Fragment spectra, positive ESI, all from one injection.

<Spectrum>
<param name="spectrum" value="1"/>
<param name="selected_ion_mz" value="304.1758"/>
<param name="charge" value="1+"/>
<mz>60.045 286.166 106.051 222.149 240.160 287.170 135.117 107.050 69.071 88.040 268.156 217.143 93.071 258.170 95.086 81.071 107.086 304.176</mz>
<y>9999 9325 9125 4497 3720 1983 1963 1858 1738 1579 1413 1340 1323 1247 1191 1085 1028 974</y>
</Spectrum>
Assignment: C14H26NO6+; most likely C14H25NO6 as [M+H]+. No structure assigned. Confidence 1.00. RT 683 s.
Structure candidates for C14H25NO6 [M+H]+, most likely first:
O=C(O)CCCCCCCCCC(=O)NC(CO)C(=O)O (in silico) (0.21)
not listed (0.79)
Peak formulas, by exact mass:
m/z 60.045 C2H6NO+
m/z 69.071 C5H9+
m/z 81.071 C6H9+
m/z 88.040 C3H6NO2+
m/z 93.071 C7H9+
m/z 95.086 C7H11+
m/z 106.051 C3H8NO3+
m/z 107.050 C7H7O+
m/z 107.086 C8H11+
m/z 135.117 C10H15+
m/z 222.149 C13H20NO2+ (CH6O4 lost)
m/z 240.160 C13H22NO3+ (CH2O2 + H2O lost)
m/z 268.156 C14H22NO4+ (2 H2O lost)
m/z 286.166 C14H24NO5+ (H2O lost)
m/z 304.176 C14H26NO6+ (precursor)

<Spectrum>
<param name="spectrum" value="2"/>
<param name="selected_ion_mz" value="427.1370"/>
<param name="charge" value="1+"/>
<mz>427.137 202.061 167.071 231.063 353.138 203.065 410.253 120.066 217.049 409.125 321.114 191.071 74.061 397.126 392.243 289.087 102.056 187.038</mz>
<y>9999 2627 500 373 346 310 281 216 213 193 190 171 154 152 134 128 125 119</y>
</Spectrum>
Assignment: C21H24NaO8+; most likely C21H24O8 as [M+Na]+. No structure assigned. Confidence 0.97. RT 683 s.
Structure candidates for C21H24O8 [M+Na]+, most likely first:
COc1cc(C=CCO)ccc1OC(CO)C(=O)c1cc(OC)c(O)c(OC)c1 (in silico) (0.16)
Nitidanin, COc1cc(C2Oc3cc(C=CCO)cc(OC)c3OC2CO)cc(OC)c1O (0.03)
not listed (0.81)
Peak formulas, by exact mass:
m/z 167.071 C9H11O3+
m/z 187.038 C9H8NaO3+
m/z 191.071 C11H11O3+
m/z 202.061 C10H11NaO3+•
m/z 217.049 C10H10NaO4+
m/z 231.063 C11H12NaO4+
m/z 289.087 C19H13O3+
m/z 321.114 C20H17O4+
m/z 353.138 C19H22NaO5+ (C2H2O3 lost)
m/z 427.137 C21H24NaO8+ (precursor)

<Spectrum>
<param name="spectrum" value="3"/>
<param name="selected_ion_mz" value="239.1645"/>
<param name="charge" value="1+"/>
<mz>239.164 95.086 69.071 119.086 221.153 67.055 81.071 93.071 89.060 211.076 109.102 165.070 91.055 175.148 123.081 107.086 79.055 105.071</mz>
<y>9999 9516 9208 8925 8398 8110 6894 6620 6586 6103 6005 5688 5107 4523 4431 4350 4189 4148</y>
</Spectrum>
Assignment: The ion is C14H23O3+. Confidence 1.00. RT 684 s.
Peak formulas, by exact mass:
m/z 67.055 C5H7+
m/z 69.071 C5H9+
m/z 79.055 C6H7+
m/z 81.071 C6H9+
m/z 91.055 C7H7+
m/z 93.071 C7H9+
m/z 95.086 C7H11+
m/z 105.071 C8H9+
m/z 107.086 C8H11+
m/z 109.102 C8H13+
m/z 119.086 C9H11+
m/z 123.081 C8H11O+
m/z 175.148 C13H19+ (CH2O2 + H2O lost)
m/z 239.164 C14H23O3+ (precursor)

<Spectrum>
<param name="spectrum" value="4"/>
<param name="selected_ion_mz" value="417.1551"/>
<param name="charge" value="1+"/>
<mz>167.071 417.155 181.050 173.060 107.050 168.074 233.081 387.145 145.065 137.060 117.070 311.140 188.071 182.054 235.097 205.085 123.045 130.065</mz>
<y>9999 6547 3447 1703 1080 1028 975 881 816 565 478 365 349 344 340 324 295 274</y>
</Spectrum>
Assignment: The ion is C22H25O8+. Confidence 0.99. RT 684 s.
Structure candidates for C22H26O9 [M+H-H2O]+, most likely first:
Ciwujiatone, COc1cc(C(=O)C2COC(c3cc(OC)c(O)c(OC)c3)C2CO)cc(OC)c1O (0.34)
not listed (0.66)
Peak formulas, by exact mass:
m/z 107.050 C7H7O+
m/z 117.070 C9H9+
m/z 137.060 C8H9O2+
m/z 145.065 C10H9O+
m/z 167.071 C9H11O3+
m/z 173.060 C11H9O2+
m/z 181.050 C9H9O4+
m/z 233.081 C13H13O4+
m/z 387.145 C21H23O7+ (CH2O lost)
m/z 417.155 C22H25O8+ (precursor)

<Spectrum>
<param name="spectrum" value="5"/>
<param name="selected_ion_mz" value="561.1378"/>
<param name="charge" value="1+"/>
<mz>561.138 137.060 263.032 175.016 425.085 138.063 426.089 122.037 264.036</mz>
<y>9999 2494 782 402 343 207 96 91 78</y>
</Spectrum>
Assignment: No annotation. RT 685 s.

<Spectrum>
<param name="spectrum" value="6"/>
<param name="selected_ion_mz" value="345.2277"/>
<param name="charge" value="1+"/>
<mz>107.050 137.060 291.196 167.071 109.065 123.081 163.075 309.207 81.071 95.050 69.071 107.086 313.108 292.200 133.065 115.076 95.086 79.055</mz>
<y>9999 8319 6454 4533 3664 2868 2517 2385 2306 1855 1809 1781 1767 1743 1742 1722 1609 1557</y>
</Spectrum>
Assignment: C18H33O6+; most likely C18H32O6 as [M+H]+. No structure assigned. Confidence 0.84. RT 686 s.
Structure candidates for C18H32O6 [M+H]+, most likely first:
FA 18:2+4O, CCC(O)C1CC(O)C(C=CC(O)CCCCCCCC(=O)O)O1 (0.03)
delta14-10-PhytoF, CCC(O)C=CC1OC(C(O)CCCCCCCC(=O)O)CC1O (0.03)
delta14-9-PhytoF, CCC(O)C=CC(O)C1CC(O)C(CCCCCCCC(=O)O)O1 (0.03)
not listed (0.91)
Peak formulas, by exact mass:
m/z 69.071 C5H9+
m/z 79.055 C6H7+
m/z 81.071 C6H9+
m/z 95.050 C6H7O+
m/z 95.086 C7H11+
m/z 107.050 C7H7O+
m/z 107.086 C8H11+
m/z 109.065 C7H9O+
m/z 115.076 C6H11O2+
m/z 123.081 C8H11O+
m/z 133.065 C9H9O+
m/z 137.060 C8H9O2+
m/z 163.075 C10H11O2+
m/z 167.071 C9H11O3+
m/z 291.196 C18H27O3+ (3 H2O lost)
m/z 309.207 C18H29O4+ (2 H2O lost)

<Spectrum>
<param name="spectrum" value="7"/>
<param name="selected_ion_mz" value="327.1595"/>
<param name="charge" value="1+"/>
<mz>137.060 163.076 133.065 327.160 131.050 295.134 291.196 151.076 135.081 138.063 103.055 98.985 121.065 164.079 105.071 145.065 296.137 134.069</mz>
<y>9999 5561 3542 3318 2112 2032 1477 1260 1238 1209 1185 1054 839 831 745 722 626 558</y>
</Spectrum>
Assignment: The ion is C20H23O4+. Confidence 1.00. RT 688 s.
Structure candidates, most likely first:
Secoisolariciresinol, COc1cc(CC(CO)C(CO)Cc2ccc(O)c(OC)c2)ccc1O as [M+H-2H2O]+ (0.30)
COc1ccc2c(c1)CC(C1COc3ccc(OC)cc3C1)CO2 as [M+H]+ (0.03)
not listed (0.67)
Peak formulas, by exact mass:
m/z 103.055 C8H7+
m/z 105.071 C8H9+
m/z 121.065 C8H9O+
m/z 131.050 C9H7O+
m/z 133.065 C9H9O+
m/z 135.081 C9H11O+
m/z 137.060 C8H9O2+
m/z 145.065 C10H9O+
m/z 151.076 C9H11O2+
m/z 163.076 C10H11O2+
m/z 295.134 C19H19O3+ (CH4O lost)
m/z 327.160 C20H23O4+ (precursor)

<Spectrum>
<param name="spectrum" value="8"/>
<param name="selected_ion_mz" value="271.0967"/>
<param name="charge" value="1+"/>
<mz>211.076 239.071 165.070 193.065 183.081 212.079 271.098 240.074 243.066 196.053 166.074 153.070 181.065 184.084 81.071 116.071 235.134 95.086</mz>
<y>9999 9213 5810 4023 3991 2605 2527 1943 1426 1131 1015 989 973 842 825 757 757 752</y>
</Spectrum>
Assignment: The ion is C16H15O4+. Confidence 1.00. RT 690 s.
Peak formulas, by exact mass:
m/z 81.071 C6H9+
m/z 153.070 C12H9+
m/z 165.070 C13H9+
m/z 183.081 C13H11O+ (C3H4O3 lost)
m/z 193.065 C14H9O+ (C2H6O3 lost)
m/z 196.053 C13H8O2+•
m/z 211.076 C14H11O2+ (C2H4O2 lost)
m/z 239.071 C15H11O3+ (CH4O lost)
m/z 243.066 C14H11O4+ (C2H4 lost)
m/z 271.098 C16H15O4+ (precursor)

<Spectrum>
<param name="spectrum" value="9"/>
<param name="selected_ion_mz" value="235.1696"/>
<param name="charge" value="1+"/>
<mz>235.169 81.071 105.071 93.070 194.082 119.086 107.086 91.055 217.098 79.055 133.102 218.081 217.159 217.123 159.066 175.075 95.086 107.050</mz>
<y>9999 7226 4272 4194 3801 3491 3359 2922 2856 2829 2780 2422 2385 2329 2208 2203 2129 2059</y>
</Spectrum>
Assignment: The ion is C15H23O2+. Confidence 1.00. RT 690 s.
Peak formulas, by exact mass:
m/z 79.055 C6H7+
m/z 81.071 C6H9+
m/z 91.055 C7H7+
m/z 93.070 C7H9+
m/z 95.086 C7H11+
m/z 105.071 C8H9+
m/z 107.050 C7H7O+
m/z 107.086 C8H11+
m/z 119.086 C9H11+
m/z 133.102 C10H13+
m/z 217.159 C15H21O+ (H2O lost)
m/z 235.169 C15H23O2+ (precursor)

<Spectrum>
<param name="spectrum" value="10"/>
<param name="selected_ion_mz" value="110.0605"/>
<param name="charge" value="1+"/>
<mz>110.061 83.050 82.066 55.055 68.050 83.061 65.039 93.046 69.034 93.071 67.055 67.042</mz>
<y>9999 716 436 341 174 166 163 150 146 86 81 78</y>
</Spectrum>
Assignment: The ion is C6H8NO+. Confidence 0.95. RT 693 s.
Peak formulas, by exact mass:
m/z 55.055 C4H7+ (C2HNO lost)
m/z 65.039 C5H5+ (CH3NO lost)
m/z 67.055 C5H7+ (HNCO lost)
m/z 68.050 C4H6N+ (C2H2O lost)
m/z 69.034 C4H5O+ (C2H3N lost)
m/z 82.066 C5H8N+ (CO lost)
m/z 83.050 C5H7O+ (HCN lost)
m/z 110.061 C6H8NO+ (precursor)

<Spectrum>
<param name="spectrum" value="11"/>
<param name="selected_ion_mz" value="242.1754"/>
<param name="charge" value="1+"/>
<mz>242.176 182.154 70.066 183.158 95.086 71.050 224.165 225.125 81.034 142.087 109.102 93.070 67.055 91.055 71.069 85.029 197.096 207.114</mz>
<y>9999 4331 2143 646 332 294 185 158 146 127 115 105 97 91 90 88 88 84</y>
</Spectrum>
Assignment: C13H24NO3+; most likely C13H23NO3 as [M+H]+. No structure assigned. Confidence 0.75. RT 693 s.
Peak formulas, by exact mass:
m/z 70.066 C4H8N+
m/z 71.050 C4H7O+
m/z 95.086 C7H11+
m/z 182.154 C11H20NO+ (C2H4O2 lost)
m/z 242.176 C13H24NO3+ (precursor)

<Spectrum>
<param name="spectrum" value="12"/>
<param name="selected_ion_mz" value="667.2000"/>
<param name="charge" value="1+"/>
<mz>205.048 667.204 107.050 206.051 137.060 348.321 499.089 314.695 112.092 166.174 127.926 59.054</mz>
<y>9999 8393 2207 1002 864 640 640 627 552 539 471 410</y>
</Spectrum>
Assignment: Not annotated. RT 699 s.

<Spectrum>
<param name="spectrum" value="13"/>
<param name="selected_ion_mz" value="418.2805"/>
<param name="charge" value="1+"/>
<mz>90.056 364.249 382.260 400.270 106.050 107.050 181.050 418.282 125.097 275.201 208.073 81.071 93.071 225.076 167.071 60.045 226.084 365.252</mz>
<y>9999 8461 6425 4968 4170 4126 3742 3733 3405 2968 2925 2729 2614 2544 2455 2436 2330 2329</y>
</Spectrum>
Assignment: Ion formula probably C21H40NO7+. Confidence 0.59. RT 701 s.
Peak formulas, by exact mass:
m/z 60.045 C2H6NO+
m/z 81.071 C6H9+
m/z 90.056 C3H8NO2+
m/z 93.071 C7H9+
m/z 106.050 C3H8NO3+
m/z 107.050 C7H7O+
m/z 125.097 C8H13O+
m/z 167.071 C9H11O3+
m/z 181.050 C9H9O4+
m/z 208.073 C11H12O4+•
m/z 225.076 C11H13O5+
m/z 226.084 C11H14O5+•
m/z 275.201 C18H27O2+
m/z 364.249 C21H34NO4+ (3 H2O lost)
m/z 382.260 C21H36NO5+ (2 H2O lost)
m/z 400.270 C21H38NO6+ (H2O lost)
m/z 418.282 C21H40NO7+ (precursor)

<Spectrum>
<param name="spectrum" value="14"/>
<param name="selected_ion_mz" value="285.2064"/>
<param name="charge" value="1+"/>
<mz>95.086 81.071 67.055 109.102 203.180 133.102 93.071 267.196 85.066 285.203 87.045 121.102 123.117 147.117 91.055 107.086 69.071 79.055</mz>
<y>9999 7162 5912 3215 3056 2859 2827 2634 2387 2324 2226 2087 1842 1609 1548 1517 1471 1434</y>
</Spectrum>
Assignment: The ion is C16H29O4+. Confidence 0.99. RT 701 s.
Peak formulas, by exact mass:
m/z 67.055 C5H7+
m/z 69.071 C5H9+
m/z 79.055 C6H7+
m/z 81.071 C6H9+
m/z 85.066 C5H9O+
m/z 87.045 C4H7O2+
m/z 91.055 C7H7+
m/z 93.071 C7H9+
m/z 95.086 C7H11+
m/z 107.086 C8H11+
m/z 109.102 C8H13+
m/z 121.102 C9H13+
m/z 123.117 C9H15+
m/z 133.102 C10H13+
m/z 147.117 C11H15+
m/z 203.180 C15H23+ (CH6O4 lost)
m/z 267.196 C16H27O3+ (H2O lost)

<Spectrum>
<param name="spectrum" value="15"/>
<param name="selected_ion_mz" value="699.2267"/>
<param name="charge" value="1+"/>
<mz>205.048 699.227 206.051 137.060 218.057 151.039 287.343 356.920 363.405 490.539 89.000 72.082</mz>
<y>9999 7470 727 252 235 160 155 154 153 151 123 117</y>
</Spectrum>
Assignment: Unassigned. RT 702 s.

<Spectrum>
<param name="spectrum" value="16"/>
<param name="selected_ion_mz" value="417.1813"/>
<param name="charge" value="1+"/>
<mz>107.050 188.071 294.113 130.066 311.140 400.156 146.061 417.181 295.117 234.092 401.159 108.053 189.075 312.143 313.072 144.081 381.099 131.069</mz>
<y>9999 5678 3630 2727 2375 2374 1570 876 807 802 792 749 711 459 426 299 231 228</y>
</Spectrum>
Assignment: C25H25N2O4+; most likely C25H24N2O4 as [M+H]+. No structure assigned. Confidence 0.98. RT 704 s.
Peak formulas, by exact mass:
m/z 107.050 C7H7O+
m/z 130.066 C9H8N+
m/z 146.061 C9H8NO+
m/z 188.071 C11H10NO2+
m/z 234.092 C16H12NO+
m/z 294.113 C18H16NO3+
m/z 311.140 C18H19N2O3+
m/z 400.156 C25H22NO4+ (NH3 lost)
m/z 417.181 C25H25N2O4+ (precursor)

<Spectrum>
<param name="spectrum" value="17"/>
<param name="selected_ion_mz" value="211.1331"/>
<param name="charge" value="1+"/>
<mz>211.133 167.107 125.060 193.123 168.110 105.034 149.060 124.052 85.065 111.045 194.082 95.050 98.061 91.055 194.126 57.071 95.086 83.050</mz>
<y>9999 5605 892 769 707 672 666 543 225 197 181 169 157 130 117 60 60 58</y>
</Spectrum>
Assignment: The ion is C12H19O3+. Confidence 1.00. RT 704 s.
Peak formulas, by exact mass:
m/z 85.065 C5H9O+
m/z 105.034 C7H5O+
m/z 125.060 C7H9O2+ (C5H10O lost)
m/z 149.060 C9H9O2+ (C3H10O lost)
m/z 167.107 C10H15O2+ (C2H4O lost)
m/z 193.123 C12H17O2+ (H2O lost)
m/z 211.133 C12H19O3+ (precursor)

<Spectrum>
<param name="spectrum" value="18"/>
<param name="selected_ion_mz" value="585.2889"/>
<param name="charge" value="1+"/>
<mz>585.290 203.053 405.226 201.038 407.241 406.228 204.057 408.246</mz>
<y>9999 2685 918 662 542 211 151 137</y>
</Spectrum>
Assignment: C27H46NaO12+; most likely C27H46O12 as [M+Na]+. No structure assigned. Confidence 0.99. RT 704 s.
Peak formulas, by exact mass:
m/z 201.038 C6H10NaO6+
m/z 203.053 C6H12NaO6+
m/z 405.226 C21H34NaO6+
m/z 407.241 C21H36NaO6+
m/z 585.290 C27H46NaO12+ (precursor)

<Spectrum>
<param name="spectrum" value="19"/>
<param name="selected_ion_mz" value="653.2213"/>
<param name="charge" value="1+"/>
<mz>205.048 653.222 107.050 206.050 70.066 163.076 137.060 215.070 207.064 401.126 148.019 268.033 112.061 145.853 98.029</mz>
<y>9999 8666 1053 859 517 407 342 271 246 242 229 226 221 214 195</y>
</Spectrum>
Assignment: C32H38NaO13+; most likely C32H38O13 as [M+Na]+. No structure assigned. Confidence 0.95. RT 705 s.
Peak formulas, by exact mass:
m/z 107.050 C7H7O+
m/z 163.076 C10H11O2+
m/z 205.048 C9H10NaO4+
m/z 653.222 C32H38NaO13+ (precursor)

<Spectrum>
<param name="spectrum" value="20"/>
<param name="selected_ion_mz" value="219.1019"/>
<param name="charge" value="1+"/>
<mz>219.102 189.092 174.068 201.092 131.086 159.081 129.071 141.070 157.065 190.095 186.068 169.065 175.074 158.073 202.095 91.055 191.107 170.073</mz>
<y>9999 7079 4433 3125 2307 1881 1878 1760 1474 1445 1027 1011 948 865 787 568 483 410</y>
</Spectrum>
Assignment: The ion is C13H15O3+. Confidence 1.00. RT 706 s.
Peak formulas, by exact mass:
m/z 91.055 C7H7+
m/z 129.071 C10H9+ (C3H6O3 lost)
m/z 131.086 C10H11+ (C3H4O3 lost)
m/z 141.070 C11H9+ (C2H6O3 lost)
m/z 157.065 C11H9O+ (C2H6O2 lost)
m/z 158.073 C11H10O+•
m/z 159.081 C11H11O+ (C2H4O2 lost)
m/z 169.065 C12H9O+ (CH6O2 lost)
m/z 174.068 C11H10O2+•
m/z 186.068 C12H10O2+•
m/z 189.092 C12H13O2+ (CH2O lost)
m/z 191.107 C12H15O2+ (CO lost)
m/z 201.092 C13H13O2+ (H2O lost)
m/z 219.102 C13H15O3+ (precursor)

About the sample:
Species: Cyrtopodium glutiniferum
MS platform: Q Exactive Plus
Preparation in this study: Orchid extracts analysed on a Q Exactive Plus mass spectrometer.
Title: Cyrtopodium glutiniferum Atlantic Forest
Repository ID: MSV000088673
